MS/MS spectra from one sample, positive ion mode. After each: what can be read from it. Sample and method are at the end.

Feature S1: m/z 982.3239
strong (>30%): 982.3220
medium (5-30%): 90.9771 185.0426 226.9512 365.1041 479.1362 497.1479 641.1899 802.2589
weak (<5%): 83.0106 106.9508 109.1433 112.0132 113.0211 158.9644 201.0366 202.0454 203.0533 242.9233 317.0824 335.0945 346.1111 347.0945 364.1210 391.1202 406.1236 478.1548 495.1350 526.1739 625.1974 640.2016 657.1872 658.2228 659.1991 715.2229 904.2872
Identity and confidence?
No confident match or formula. Elutes at 51 s.

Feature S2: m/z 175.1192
strong (>30%): 60.0563 70.0657 [C4H8N+] 116.0708 [C5H10NO2+] 175.1189 [C6H15N4O2+ precursor]
medium (5-30%): 72.0814 [C4H10N+] 112.0871 [C5H10N3+] 130.0975 [C5H12N3O+] 158.0925 [C6H12N3O2+]
Which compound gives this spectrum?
[M+H]+, C6H14N4O2, N=C(N)NCCCC(N)C(=O)O, Arginine [level 2]. Compound class: Organic acids and derivatives > Carboxylic acids and derivatives. Elutes at 55 s.

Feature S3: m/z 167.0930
strong (>30%): 81.0453 [C4H5N2+] 122.0715 [C6H8N3+] 139.0978 [C6H11N4+] 167.0926 [C7H11N4O+ precursor]
medium (5-30%): 149.0799
weak (<5%): 68.0501 [C4H6N+] 84.0815 85.0653 [C5H9O+] 109.0483 140.0818
Best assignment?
The ion is C7H11N4O+. Elutes at 56 s.

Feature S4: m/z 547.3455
strong (>30%): 72.0814 [C4H10N+] 84.0813 [C5H10N+] 129.1024 [C6H13N2O+] 147.1128 [C6H15N2O2+] 173.1284 [C8H17N2O2+] 201.1233 [C9H17N2O3+] 248.1602 [C10H22N3O4+]
medium (5-30%): 60.0452 [C2H6NO+] 70.0657 [C4H8N+] 74.0607 [C3H8NO+] 86.0969 [C5H12N+] 87.0557 [C3H7N2O+] 128.1066 [C7H14NO+] 130.0865 [C6H12NO2+] 230.1495 [C10H20N3O3+] 300.1895 347.2282 547.3462 [C24H47N6O8+ precursor]
weak (<5%): 101.1077 127.0863 130.0492 185.1647 212.1388 329.2193
What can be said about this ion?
C24H47N6O8+; most likely C24H46N6O8 as [M+H]+. No structure assigned. Class: Carboxylic acids and derivatives. Elutes at 58 s.

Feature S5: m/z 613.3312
strong (>30%): 70.0658 [C4H8N+] 429.2089 [C17H29N6O7+]
medium (5-30%): 86.0969 [C5H12N+] 97.0286 [C5H5O2+] 101.0714 [C4H9N2O+] 127.0870 [C6H11N2O+] 129.0663 [C5H9N2O2+] 136.0617 155.0813 [C7H11N2O2+] 186.0875 [C7H12N3O3+] 212.1027 [C9H14N3O3+] 218.1138 [C8H16N3O4+] 220.2077 281.1242 312.1652 [C12H26NO8+] 327.1299 [C13H19N4O6+] 332.1545 340.1606 [C13H26NO9+] 411.1959 [C12H27N8O8+]
weak (<5%): 84.0813 115.0507 129.1025 [C6H13N2O+] 141.1026 [C7H13N2O+] 147.0767 169.0604 [C7H9N2O3+] 187.0700 230.0780 [C8H12N3O5+] 243.1095 [C9H15N4O4+] 275.1351 303.3301 309.1194 500.2409
Identity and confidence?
C26H45N8O9+; most likely C26H44N8O9 as [M+H]+. No structure assigned. Class: Polypeptides. Elutes at 59 s.

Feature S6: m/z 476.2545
strong (>30%): 116.0708 [C5H10NO2+] 129.1024 [C6H13N2O+]
medium (5-30%): 56.0501 [C3H6N+] 70.0658 [C4H8N+] 72.0812 [C4H10N+] 74.0605 [C3H8NO+] 84.0812 [C5H10N+] 86.0967 [C5H12N+] 104.0530 [C4H10NS+] 110.0712 [C5H8N3+] 167.1179 [C9H15N2O+] 185.1281 [C9H17N2O2+] 199.1075 [C9H15N2O3+] 217.1177 230.1504 [C10H20N3O3+] 258.1448 [C11H20N3O4+] 260.1424 [C11H22N3O2S+] 299.1535 361.1898
weak (<5%): 84.0446 [C4H6NO+] 151.0862 [C8H11N2O+] 153.1034 159.8806 224.2170 240.1334 243.1155 343.1800
Which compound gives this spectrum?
C20H38N5O6S+; most likely C20H37N5O6S as [M+H]+. No structure assigned. Class: Carboxylic acids and derivatives. Elutes at 60 s.
Structure candidates for C20H37N5O6S [M+H]+, most likely first: CSCCC(N)C(=O)NC(CCCCN)C(=O)NC(C(=O)N1CCCC1C(=O)O)C(C)O (in silico) (20%); something else (80%)

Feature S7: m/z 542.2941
strong (>30%): 70.0657 [C4H8N+]
medium (5-30%): 84.0812 [C5H10N+] 86.0969 [C5H12N+] 101.0716 [C4H9N2O+] 110.0717 [C5H8N3+] 127.0867 [C6H11N2O+] 129.1021 [C6H13N2O+] 138.0550 [C7H8NO2+] 147.0772 [C5H11N2O3+] 155.0819 [C7H11N2O2+] 156.0764 [C6H10N3O2+] 169.1342 [C9H17N2O+] 204.0982 [C7H14N3O4+] 212.1031 [C9H14N3O3+] 253.2205 275.8820 327.1300 [C13H19N4O6+] 358.1690 [C9H24N7O8+] 400.4672
weak (<5%): 84.0447 [C4H6NO+] 185.1284 [C9H17N2O2+]
What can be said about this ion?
C23H40N7O8+; most likely C23H39N7O8 as [M+H]+. No structure assigned. Class: Polypeptides. Elutes at 61 s.

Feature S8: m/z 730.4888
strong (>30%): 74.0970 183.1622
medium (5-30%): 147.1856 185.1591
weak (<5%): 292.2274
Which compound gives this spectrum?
No annotation. Elutes at 64 s.

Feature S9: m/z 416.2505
strong (>30%): 72.0814 [C4H10N+] 86.0969 [C5H12N+] 129.1022 [C6H13N2O+] 133.0609 [C4H9N2O3+] 185.1647 [C10H21N2O+] 204.0971 213.1600 [C11H21N2O2+]
medium (5-30%): 70.0657 [C4H8N+] 84.0813 [C5H10N+] 110.0717 [C5H8N3+] 143.1182 [C7H15N2O+] 171.1136 [C8H15N2O2+] 187.0707 [C5H9N5O3+•] 218.0605 [C15H8NO+]
weak (<5%): 84.0449 [C4H6NO+] 124.8905 130.0864 147.1130 156.0773 175.1197 [C6H15N4O2+] 303.1739 303.3312
Which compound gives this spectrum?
C18H34N5O6+; most likely C18H33N5O6 as [M+H]+. No structure assigned. Class: Polypeptides. Elutes at 70 s.

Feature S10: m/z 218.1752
strong (>30%): 142.1227 [C8H16NO+] 218.1751 [C11H24NO3+ precursor]
medium (5-30%): 56.0501 [C3H6N+] 78.0555 [C2H8NO2+] 118.0865 [C5H12NO2+] 194.9429
weak (<5%): 120.0808 166.9456 212.9518
Best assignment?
The ion is C11H24NO3+. Elutes at 78 s.

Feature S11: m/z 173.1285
strong (>30%): 114.0915 [C6H12NO+] 131.1179 [C6H15N2O+]
medium (5-30%): 72.0450 [C3H6NO+] 72.0813 [C4H10N+] 173.1284 [C8H17N2O2+ precursor]
weak (<5%): 113.1076 [C6H13N2+]
Best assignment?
N-(4-acetamidobutyl)acetamide, C8H16N2O2, [M+H]+, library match (level 2). SMILES CC(=O)NCCCCNC(C)=O. Compound class: Organic acids and derivatives / Carboxylic acids and derivatives. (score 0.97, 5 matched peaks). Elutes at 84 s.

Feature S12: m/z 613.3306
strong (>30%): 70.0657 [C4H8N+] 101.0713 [C4H9N2O+] 429.2090 [C17H29N6O7+]
medium (5-30%): 86.0968 [C5H12N+] 127.0865 [C6H11N2O+] 129.0656 [C5H9N2O2+] 155.0813 [C7H11N2O2+] 169.0606 [C7H9N2O3+] 186.0868 212.1032 [C9H14N3O3+] 218.1131 281.1237 [C11H21O8+] 312.1671 [C13H22N5O4+] 314.1458 327.1284 332.1570 [C12H22N5O6+] 340.1617 358.1725 [C14H24N5O6+] 398.1665 411.1975
weak (<5%): 115.0498 141.0665 157.1332 184.1075 187.0708 [C7H11N2O4+] 200.1016 220.2407 230.0766 240.0975 [C10H14N3O4+] 243.1070 275.1350 [C10H19N4O5+] 309.1215 342.1377 370.1712 500.2388
What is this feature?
C26H45N8O9+; most likely C26H44N8O9 as [M+H]+. No structure assigned. Class: Polypeptides. Elutes at 88 s.

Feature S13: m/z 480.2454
strong (>30%): 130.0499 [C5H8NO3+] 136.0757 [C8H10NO+] 147.0762 [C5H11N2O3+]
medium (5-30%): 70.0657 [C4H8N+] 72.0813 [C4H10N+] 84.0446 [C4H6NO+] 129.1021 [C6H13N2O+] 138.0546 [C7H8NO2+] 143.1183 [C7H15N2O+] 171.1118 181.0965 293.1104 [C9H17N4O7+] 310.1398 [C14H20N3O5+]
weak (<5%): 101.0704 [C4H9N2O+] 168.0663 [C8H10NO3+] 231.9967 372.8745
Annotation?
C22H34N5O7+; most likely C22H33N5O7 as [M+H]+. No structure assigned. Class: Polypeptides. Elutes at 89 s.

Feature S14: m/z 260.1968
strong (>30%): 84.0813 [C5H10N+]
medium (5-30%): 70.0658 86.0970 [C5H12N+] 101.1073 [C5H13N2+] 120.0807 129.1023 [C6H13N2O+] 130.0861 [C6H12NO2+] 147.1126 [C6H15N2O2+] 243.1716 [C12H23N2O3+] 260.1964 [C12H26N3O3+ precursor]
weak (<5%): 110.0717 187.8100 193.9370 194.9424 224.2160
What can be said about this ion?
[M+H]+ of H-Lys-Leu-OH (C12H25N3O3); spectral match. CC(C)CC(NC(=O)C(N)CCCCN)C(=O)O The isomer Lysyl-Isoleucine (CCC(C)C(NC(=O)C(N)CCCCN)C(=O)O) fits about as well. Class: Organic acids and derivatives > Carboxylic acids and derivatives. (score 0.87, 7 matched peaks). Elutes at 92 s.

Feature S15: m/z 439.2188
strong (>30%): 72.0815 [C4H10N+] 136.0759 [C8H10NO+]
medium (5-30%): 62.9624 128.1070 [C7H14NO+] 149.9373 173.1290 [C8H17N2O2+] 183.1124 [C9H15N2O2+] 196.1156 217.8296 217.8551 222.0740 237.1227 239.1030 [C11H15N2O4+] 303.3210
Which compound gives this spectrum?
C20H31N4O7+; most likely C20H30N4O7 as [M+H]+. No structure assigned. Class: Polypeptides. Elutes at 95 s.
Structure candidates for C20H30N4O7 [M+H]+, most likely first: CC(C)C(N)C(=O)NC(C(=O)NC(Cc1ccc(O)cc1)C(=O)NCC(=O)O)C(C)O (in silico) (14%); something else (86%)

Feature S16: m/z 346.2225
strong (>30%): 102.0918 [C5H12NO+]
medium (5-30%): 62.0607 [C2H8NO+] 81.0705 [C6H9+] 84.0812 [C5H10N+] 123.1170 [C9H15+] 346.2225 [C17H32NO6+ precursor]
weak (<5%): 70.0659 72.0814 86.0970 [C5H12N+] 128.1070 [C7H14NO+] 145.0498 [C6H9O4+]
Annotation?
C17H32NO6+; most likely C17H31NO6 as [M+H]+. No structure assigned. Elutes at 100 s.
Structure candidates for C17H31NO6 [M+H]+, most likely first: CC1(C)CC(OC(=O)CCC(=O)OCCO)CC(C)(C)N1CCO (in silico) (16%); CC1(C)CC(OCCOC(=O)CCC(=O)O)CC(C)(C)N1CCO (in silico) (5%); something else (79%)

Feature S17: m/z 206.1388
strong (>30%): 76.0763 [C3H10NO+] 206.1386 [C9H20NO4+ precursor]
medium (5-30%): 58.0658 [C3H8N+] 74.0244 [C2H4NO2+] 85.0652 [C5H9O+] 95.0498 [C6H7O+] 102.0553 [C4H8NO2+] 103.0755 [C5H11O2+] 116.0530 170.1170 [C9H16NO2+] 188.1274
weak (<5%): 69.0705 [C5H9+] 88.0220 139.0917
What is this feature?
Putatively Dexpanthenol (C9H19NO4, [M+H]+): CC(C)(CO)C(O)C(=O)NCCCO. Class: Fatty Acyls. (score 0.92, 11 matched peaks). Elutes at 101 s.

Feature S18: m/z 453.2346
strong (>30%): 72.0813 [C4H10N+] 136.0758 [C8H10NO+]
medium (5-30%): 70.0657 [C4H8N+] 86.0969 [C5H12N+] 128.1072 [C7H14NO+] 129.1024 [C6H13N2O+] 165.1016 [C9H13N2O+] 173.1288 [C8H17N2O2+] 183.1126 [C9H15N2O2+] 201.1227 220.7914 220.8117 237.1223 253.1187 [C12H17N2O4+] 383.1133
weak (<5%): 71.0689 74.9887
Which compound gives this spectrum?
C21H33N4O7+; most likely C21H32N4O7 as [M+H]+. No structure assigned. Class: Polypeptides. Elutes at 106 s.
Structure candidates for C21H32N4O7 [M+H]+, most likely first: CC(C)CC(NC(=O)C(N)CO)C(=O)NC(Cc1ccc(O)cc1)C(=O)NC(C)C(=O)O (10%); CCC(C)C(NC(=O)C(N)CO)C(=O)NC(Cc1ccc(O)cc1)C(=O)NC(C)C(=O)O (in silico) (3%); something else (87%)

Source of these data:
Sample origin: Tolypothrix tenuis SAG 94.79
Mass spectrometer: Q Exactive HF
Preparation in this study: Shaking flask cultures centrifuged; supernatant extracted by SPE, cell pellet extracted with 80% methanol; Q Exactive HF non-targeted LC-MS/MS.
Setting: shaking flask culture
Material: culture supernatant
Extract: solid phase extraction
Data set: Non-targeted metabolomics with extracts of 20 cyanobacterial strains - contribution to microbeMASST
